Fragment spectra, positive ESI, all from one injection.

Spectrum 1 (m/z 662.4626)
81.0700  5498 (C6H9+);
93.0698  5972 (C7H9+);
95.0854  6118 (C7H11+);
105.0698  5054 (C8H9+);
107.0855  7529 (C8H11+);
119.0854  4785 (C9H11+);
121.1011  7510;
159.1169  4675 (C12H15+);
294.1694  5508 (C16H24NO4+);
312.1803  4800 (C16H26NO5+);
488.3363  5044 (C29H46NO5+);
506.3472  10000 (C29H48NO6+);
626.4407  7695 (C38H60NO6+);
644.4523  5874 (C38H62NO7+)
Result: Ion formula C38H64NO8+; adduct and structure open. Estimated probability 0.99. Observed at 11.4 min.

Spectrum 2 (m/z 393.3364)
81.0700  9902 (C6H9+);
95.0855  10000 (C7H11+);
97.0648  6250 (C6H9O+);
99.0804  4973 (C6H11O+);
107.0855  5894 (C8H11+);
109.1012  8569 (C8H13+);
121.1011  5083;
123.1166  4468 (C9H15+);
139.1116  7339 (C9H15O+);
149.0959  4155 (C10H13O+);
233.1900  6606 (C16H25O+);
361.2738  9233;
375.3288  4788;
393.3374  5229 (C25H45O3+ precursor)
Result: Ion formula C25H45O3+; adduct and structure open. Estimated probability 0.99. Observed at 11.4 min.

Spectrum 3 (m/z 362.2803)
86.0350  10000;
95.0855  775 (C7H11+);
109.1012  643 (C8H13+);
121.1011  368;
135.1167  431 (C10H15+);
144.1131  7246 (C6H14N3O+);
170.0923  9229 (C7H12N3O2+);
191.1793  3032 (C14H23+);
362.2798  3572 (C21H36N3O2+ precursor)
Result: Ion C21H36N3O2+, likely [M+H]+ of C21H35N3O2; structure open. Estimated probability 0.80. Observed at 11.5 min.

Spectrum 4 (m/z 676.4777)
81.0701  5703 (C6H9+);
93.0698  5127 (C7H9+);
95.0856  5439 (C7H11+);
107.0855  6274 (C8H11+);
119.0854  5249 (C9H11+);
121.1011  5698;
135.0804  4783;
145.1009  4507;
159.1168  4646 (C12H15+);
502.3536  4336 (C30H48NO5+);
520.3626  8003 (C30H50NO6+);
640.4573  4646 (C39H62NO6+);
658.4666  6782 (C39H64NO7+);
676.4760  10000 (C39H66NO8+ precursor)
Result: Tentative composition C39H66NO8+. Estimated probability 0.72. Observed at 11.5 min.

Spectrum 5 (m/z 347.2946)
81.0701  4399 (C6H9+);
95.0855  7900 (C7H11+);
107.0855  2686 (C8H11+);
109.1012  2903 (C8H13+);
111.1169  2766 (C8H15+);
119.0855  2072 (C9H11+);
121.1011  2930;
123.1168  4487 (C9H15+);
133.1013  2222;
271.2419  3445 (C20H31+);
289.2523  4348 (C20H33O+);
305.2836  2634 (C21H37O+);
329.2838  3267 (C23H37O+);
347.2949  10000 (C23H39O2+ precursor)
Result: Ion formula C23H39O2+; adduct and structure open. Estimated probability 1.00. Observed at 11.6 min.

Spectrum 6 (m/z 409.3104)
81.0700  3289 (C6H9+);
83.0856  2312 (C6H11+);
85.0650  2126 (C5H9O+);
93.0701  2021 (C7H9+);
95.0855  10000 (C7H11+);
107.0856  2673 (C8H11+);
109.1012  3855 (C8H13+);
119.0854  2057 (C9H11+);
123.1166  1968 (C9H15+);
193.1588  2372 (C13H21O+);
277.2523  4951 (C19H33O+);
349.3119  2307;
391.2959  3765;
409.3079  6665 (C28H41O2+ precursor)
Result: Ion formula C28H41O2+; adduct and structure open. Estimated probability 0.99. Observed at 11.6 min.

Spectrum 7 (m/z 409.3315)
81.0701  6397 (C6H9+);
83.0856  4459 (C6H11+);
85.0649  3587 (C5H9O+);
93.0700  2940 (C7H9+);
95.0855  10000 (C7H11+);
107.0854  4147 (C8H11+);
109.1013  4971 (C8H13+);
121.1010  3061;
123.1167  3238 (C9H15+);
135.1169  3164 (C10H15+);
277.2517  2699 (C19H33O+);
331.2994  2792 (C23H39O+);
349.3109  3027 (C23H41O2+);
391.2969  5742
Result: Ion formula C25H45O4+; adduct and structure open. Estimated probability 0.99. Observed at 11.6 min.

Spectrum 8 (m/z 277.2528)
81.0700  3887 (C6H9+);
87.0805  1368 (C5H11O+);
95.0854  1240 (C7H11+);
105.0699  8682 (C8H9+);
113.0961  10000 (C7H13O+);
119.0855  6973 (C9H11+);
133.1012  3132;
147.1169  1350 (C11H15+);
161.1325  9800 (C12H17+);
175.1481  2979 (C13H19+);
189.1637  1539 (C14H21+);
193.1586  3584 (C13H21O+);
245.2264  2098 (C18H29+);
277.2526  1794 (C19H33O+ precursor)
Result: Ion formula C19H33O+; adduct and structure open. Estimated probability 0.98. Possibly an in-source product of scan 6. Observed at 11.6 min.

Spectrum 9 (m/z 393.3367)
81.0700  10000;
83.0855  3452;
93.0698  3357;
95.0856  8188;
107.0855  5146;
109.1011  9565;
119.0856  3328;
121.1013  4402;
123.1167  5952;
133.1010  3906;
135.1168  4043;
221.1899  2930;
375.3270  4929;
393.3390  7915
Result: Unknown. Observed at 11.7 min.

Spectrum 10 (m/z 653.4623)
95.0854  2117 (C7H11+);
111.0804  3293 (C7H11O+);
121.1011  1782;
135.1169  2379 (C10H15+);
157.0860  10000 (C8H13O3+);
171.1378  3479 (C10H19O2+);
199.1689  4246 (C12H23O2+);
200.1725  2578;
227.2006  2986 (C14H27O2+);
228.2037  2061;
277.1799  2106 (C17H25O3+);
475.3055  1415;
599.4311  1991 (C37H59O6+);
617.4393  2671 (C37H61O7+)
Result: Ion C37H65O9+, likely [M+H]+ of C37H64O9; structure open. Estimated probability 0.75. Observed at 11.7 min.
Possible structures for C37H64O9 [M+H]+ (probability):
  CCC1(O)OC(C2CC(C)C(C3(CC)CCC(C4(C)CCC5(CC(O)C(C)C(C(C)C(CO)C(C)C=O)O5)O4)O3)O2)C(C)CC1C 0.13
  CCC1(O)OC(C2COC(C3(CC)CCC(C4(C)CCC5(CC(O)C(C)C(C(C)C(CO)C(C)C=O)O5)O4)O3)C2C)C(C)CC1C 0.05
  something else 0.82

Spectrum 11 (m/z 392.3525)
81.0701  2423 (C6H9+);
95.0855  2489 (C7H11+);
107.0855  2852 (C8H11+);
109.1013  4565 (C8H13+);
119.0854  1685 (C9H11+);
121.1011  1932;
125.0959  3354 (C8H13O+);
127.1116  1533 (C8H15O+);
143.1066  10000 (C8H15O2+);
159.1168  3123 (C12H15+);
235.2053  1674 (C16H27O+);
271.2419  5117;
357.3156  2693 (C25H41O+);
375.3255  1847 (C25H43O2+)
Result: Tentative composition C25H46NO2+. Estimated probability 0.72. Observed at 11.8 min.

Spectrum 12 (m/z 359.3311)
81.0700  1868 (C6H9+);
83.0855  501 (C6H11+);
93.0698  1907 (C7H9+);
95.0854  1744 (C7H11+);
97.0648  990 (C6H9O+);
107.0854  1067 (C8H11+);
109.1012  10000 (C8H13+);
121.1012  573;
123.1167  567 (C9H15+);
133.1012  463;
135.1167  1440 (C10H15+);
153.1269  435 (C10H17O+);
303.2674  865 (C21H35O+);
359.3315  1210 (C25H43O+ precursor)
Result: Ion formula C25H43O+; adduct and structure open. Estimated probability 0.99. Observed at 11.8 min.

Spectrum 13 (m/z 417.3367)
81.0700  5991 (C6H9+);
93.0698  3550 (C7H9+);
95.0855  7227 (C7H11+);
99.0440  10000 (C5H7O2+);
105.0697  2252 (C8H9+);
107.0855  3945 (C8H11+);
109.1011  4666 (C8H13+);
119.0853  3154 (C9H11+);
121.1010  2263;
123.1167  2443 (C9H15+);
133.1011  3230;
381.3143  3748 (C27H41O+);
399.3252  7080 (C27H43O2+);
417.3338  6011 (C27H45O3+ precursor)
Result: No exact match. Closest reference: ChenoDeoxyCholic acid, CC(CCC(=O)O)C1CCC2C3C(O)CC4CC(O)CCC4(C)C3CCC12C ([M+H-H2O]+ 375.2894), shifted by +42.0470 (+C3H6). Ion formula C27H45O3+. Treat the relationship as a lead only. Observed at 11.8 min.

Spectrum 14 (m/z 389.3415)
81.0700  7231 (C6H9+);
93.0699  3579 (C7H9+);
95.0855  7085 (C7H11+);
97.0648  10000 (C6H9O+);
105.0698  4727 (C8H9+);
107.0856  4370 (C8H11+);
109.1011  6709 (C8H13+);
119.0855  3218 (C9H11+);
133.1012  5430;
135.1167  4695 (C10H15+);
147.1168  7959 (C11H15+);
259.2422  3567 (C19H31+);
333.2794  3892 (C22H37O2+);
357.3155  7773 (C25H41O+)
Result: Tentative composition C26H45O2+. Estimated probability 0.82. Observed at 11.8 min.

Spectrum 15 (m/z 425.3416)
81.0699  9756 (C6H9+);
83.0856  10000 (C6H11+);
95.0854  9618 (C7H11+);
107.0853  5277 (C8H11+);
109.1011  7506 (C8H13+);
119.0855  3681 (C9H11+);
121.1014  4022;
123.1166  5610 (C9H15+);
133.1010  4155;
135.1167  4124 (C10H15+);
147.1169  4756 (C11H15+);
173.0966  3786 (C12H13O+);
369.2409  5502;
407.3329  6364
Result: Ion formula C29H45O2+; adduct and structure open. Class: Steroids and steroid derivatives. Estimated probability 0.99. Observed at 11.9 min.

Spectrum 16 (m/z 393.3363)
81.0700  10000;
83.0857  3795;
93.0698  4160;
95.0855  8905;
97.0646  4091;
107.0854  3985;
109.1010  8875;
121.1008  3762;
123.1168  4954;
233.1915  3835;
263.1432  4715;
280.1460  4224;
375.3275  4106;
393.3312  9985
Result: No annotation. Observed at 12.0 min.

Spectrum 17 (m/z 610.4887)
81.0701  818 (C6H9+);
89.0598  2003;
93.0700  706 (C7H9+);
95.0855  1083 (C7H11+);
107.0855  909 (C8H11+);
109.1012  585 (C8H13+);
119.0855  792 (C9H11+);
121.1014  622;
133.0859  1700;
133.1010  639;
145.1012  667;
157.1010  612 (C12H13+);
283.1758  1530 (C12H27O7+);
311.2942  10000 (C20H39O2+)
Result: Ion C32H68NO9+, likely [M+NH4]+ of C32H64O9; structure open. Estimated probability 0.95. Observed at 12.0 min.
Possible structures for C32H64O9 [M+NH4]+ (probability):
  CCCCCCCCCCCCCCCCCC(=O)OCCOCCOCCOCCOCCOCCOCCO 0.48
  something else 0.52

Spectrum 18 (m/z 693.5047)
84.0809  6714 (C5H10N+);
95.0855  3506 (C7H11+);
109.1012  3762 (C8H13+);
123.1167  3391 (C9H15+);
147.1129  3103 (C6H15N2O2+);
153.0909  2498 (C9H13O2+);
249.1849  4675 (C16H25O2+);
263.2004  4739 (C17H27O2+);
267.1953  6899 (C16H27O3+);
281.2108  6841 (C17H29O3+);
413.3006  6382 (C22H41N2O5+);
427.3164  10000 (C23H43N2O5+);
675.4953  2615 (C39H67N2O7+);
693.5049  6118 (C39H69N2O8+ precursor)
Result: Ion C39H69N2O8+, likely [M+H]+ of C39H68N2O8; structure open. Estimated probability 0.71. Observed at 12.0 min.

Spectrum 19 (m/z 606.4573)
77.0600  370;
85.1014  387;
127.0389  548 (C6H7O3+);
129.0180  1544 (C5H5O4+);
169.0495  10000 (C8H9O4+);
187.0600  2069 (C8H11O5+);
197.0442  702 (C9H9O5+);
233.0656  960 (C9H13O7+);
245.1018  826 (C11H17O6+);
273.0968  887 (C12H17O7+);
291.1073  2473 (C12H19O8+);
553.4100  1080 (C32H57O7+);
571.4199  2321 (C32H59O8+)
Result: Ion C32H64NO9+, likely [M+NH4]+ of C32H60O9; structure open. Estimated probability 0.96. Observed at 12.0 min.

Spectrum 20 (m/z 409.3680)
81.0699  546 (C6H9+);
83.0857  315;
95.0854  481 (C7H11+);
107.0489  403 (C7H7O+);
109.1010  548 (C8H13+);
125.0596  10000 (C7H9O2+);
377.2851  313;
391.3573  3501 (C26H47O2+)
Result: Ion formula C26H49O3+; adduct and structure open. Estimated probability 0.98. Observed at 12.1 min.

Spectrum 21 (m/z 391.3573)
81.0700  2080 (C6H9+);
83.0856  1295 (C6H11+);
95.0854  1843 (C7H11+);
105.0696  1212 (C8H9+);
107.0854  1186 (C8H11+);
109.1010  1487 (C8H13+);
121.1011  1175;
123.1168  980 (C9H15+);
125.0596  10000 (C7H9O2+);
149.0231  1689;
155.0853  990;
247.1695  2264;
373.3106  1487;
391.3573  3403 (C26H47O2+ precursor)
Result: Ion formula C26H47O2+; adduct and structure open. Another ion of the same compound would help confirm this. Estimated probability 0.95. Observed at 12.1 min.

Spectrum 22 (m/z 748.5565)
81.0700  859 (C6H9+);
95.0855  739 (C7H11+);
97.1011  713 (C7H13+);
121.1014  684;
252.2695  847 (C17H34N+);
264.2685  4106 (C18H34N+);
265.2526  1260 (C18H33O+);
282.2792  6030 (C18H36NO+);
300.2895  3413 (C18H38NO2+);
318.3002  886 (C18H40NO3+);
518.4926  699 (C34H64NO2+);
536.5032  3220 (C34H66NO3+);
554.5141  10000 (C34H68NO4+);
572.5248  4919 (C34H70NO5+)
Result: Ion C40H78NO11+, likely [M+H]+ of C40H77NO11; structure open. Estimated probability 0.96. Observed at 12.1 min.
Possible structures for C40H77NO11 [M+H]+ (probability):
  CCCCCCCCCCCCCCC(O)C(=O)NC(COC1OC(C(=O)O)C(O)C(O)C1O)C(O)C(O)CCCCCCCCCCCCCC (in silico) 0.15
  CCCCCCCCCCCCCCC(O)C(=O)NC(COC1OC(C(=O)O)C(O)C(O)C1O)C(O)C(O)CCCCCCCCCCCC(C)C (in silico) 0.04
  something else 0.81

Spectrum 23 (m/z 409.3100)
81.0699  853 (C6H9+);
83.0854  469 (C6H11+);
95.0854  952 (C7H11+);
107.0854  476 (C8H11+);
109.1010  1004 (C8H13+);
111.0805  827 (C7H11O+);
121.1006  462;
157.1006  495 (C12H13+);
207.1168  1113 (C16H15+);
209.1317  701 (C16H17+);
311.2355  545;
377.2836  1165 (C27H37O+);
381.2784  646 (C26H37O2+);
409.3091  10000 (C28H41O2+ precursor)
Result: Ion formula C28H41O2+; adduct and structure open. Estimated probability 0.94. Observed at 12.1 min.

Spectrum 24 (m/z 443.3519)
81.0700  4080 (C6H9+);
83.0856  10000 (C6H11+);
93.0699  2244 (C7H9+);
95.0854  4133 (C7H11+);
97.1011  2131 (C7H13+);
99.0439  2118;
107.0856  3540 (C8H11+);
109.1010  3416 (C8H13+);
119.0856  1912 (C9H11+);
121.1012  1942;
133.1010  1700;
145.1014  2322;
425.3403  2805 (C29H45O2+);
443.3501  4536 (C29H47O3+ precursor)
Result: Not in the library, but it fragments like Ergosterol peroxide (CC(C)C(C)C=CC(C)C1CCC2C1(C)CCC1C23C=CC2(CC(O)CCC12C)OO3) offset by +14.0157 = +CH2. So [M+H]+ of C29H46O3. The scaffold is a hypothesis. Observed at 12.1 min.

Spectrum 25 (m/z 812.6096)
81.0700  485 (C6H9+);
95.0856  668 (C7H11+);
109.1012  422 (C8H13+);
171.1380  8833 (C10H19O2+);
199.1691  8101 (C12H23O2+);
227.2005  7559 (C14H27O2+);
236.1501  393;
255.2318  10000 (C16H31O2+);
812.6141  934 (C42H86NO13+ precursor)
Result: Ion C42H86NO13+, likely [M+NH4]+ of C42H82O13; structure open. Estimated probability 0.96. Observed at 12.1 min.
Possible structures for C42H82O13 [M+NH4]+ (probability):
  CCCCCCCCCCCC(=O)OCCOCCOCCOCCOCCOCCOCCOCCOCCOCCOC(=O)CCCCCCCCC 0.32
  CCCCCCCCCCCCCC(=O)OCCOCCOCCOCCOCCOCCOCCOCCOCCOCCOC(=O)CCCCCCC (in silico) 0.09
  something else 0.59

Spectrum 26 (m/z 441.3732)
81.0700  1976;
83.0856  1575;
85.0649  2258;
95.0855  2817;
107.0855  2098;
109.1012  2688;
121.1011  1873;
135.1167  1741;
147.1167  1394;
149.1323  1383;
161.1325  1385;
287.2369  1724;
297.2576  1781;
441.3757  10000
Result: Not annotated. Observed at 12.2 min.

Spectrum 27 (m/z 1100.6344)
144.1019  9600 (C7H14NO2+);
158.1176  3218 (C8H16NO2+);
168.1015  2817 (C9H14NO2+);
172.0966  10000 (C8H14NO3+);
172.1330  4573 (C9H18NO2+);
186.1125  5332 (C9H16NO3+);
272.1494  4097 (C13H22NO5+);
286.1646  6582 (C14H24NO5+);
311.1966  2061 (C16H27N2O4+);
315.1906  3521 (C15H27N2O5+);
329.2070  5938 (C16H29N2O5+);
357.2007  2996;
357.2383  2822 (C18H33N2O5+);
457.2520  2856
Result: Ion C52H90N7O18+, likely [M+NH4]+ of C52H86N6O18; structure open. Class: Peptidomimetics. Estimated probability 0.97. Observed at 12.3 min.

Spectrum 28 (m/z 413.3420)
79.0544  923 (C6H7+);
81.0701  2959 (C6H9+);
83.0856  10000 (C6H11+);
93.0702  1407 (C7H9+);
95.0856  2281 (C7H11+);
97.1012  945 (C7H13+);
107.0855  5674 (C8H11+);
109.1011  1217 (C8H13+);
121.1015  924;
133.1012  1189;
135.1168  1089 (C10H15+);
159.1163  862 (C12H15+);
395.3297  1034 (C28H43O+);
413.3435  6206 (C28H45O2+ precursor)
Result: Tentative composition C28H45O2+. Estimated probability 0.76. Observed at 12.3 min.

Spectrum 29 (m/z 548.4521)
81.0700  950 (C6H9+);
83.0858  602 (C6H11+);
85.1012  490 (C6H13+);
89.0598  568;
95.0856  1481 (C7H11+);
97.1012  305;
109.1012  3596 (C8H13+);
119.0856  410 (C9H11+);
123.1166  444 (C9H15+);
155.1061  617 (C9H15O2+);
173.1177  1119 (C9H17O3+);
467.3730  10000 (C28H51O5+);
484.3965  388
Result: Ion C30H62NO7+, likely [M+NH4]+ of C30H58O7; structure open. Estimated probability 0.94. Observed at 12.4 min.

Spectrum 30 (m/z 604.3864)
87.0441  3535 (C4H7O2+);
104.1069  685;
121.0648  1497 (C8H9O+);
163.0752  992 (C10H11O2+);
177.1272  10000 (C12H17O+);
207.1015  6250 (C12H15O3+);
219.1382  852 (C14H19O2+);
236.1491  2057 (C10H22NO5+);
263.1641  6069 (C16H23O3+);
316.1762  560 (C15H26NO6+);
334.1866  439 (C15H28NO7+);
456.3692  602 (C26H50NO5+);
474.3776  1123;
572.4154  5122
Result: Ion formula C34H54NO8+; adduct and structure open. Class: Benzene and substituted derivatives. Estimated probability 0.98. Observed at 12.4 min.

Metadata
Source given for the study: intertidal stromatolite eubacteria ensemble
Instrument: Q Exactive
Sample metadata: site: S7; setting: stromatolite barrage pool; material: pool water (dissolved organic matter); method: C18 reverse phase, positive ESI, Q Exactive
Title: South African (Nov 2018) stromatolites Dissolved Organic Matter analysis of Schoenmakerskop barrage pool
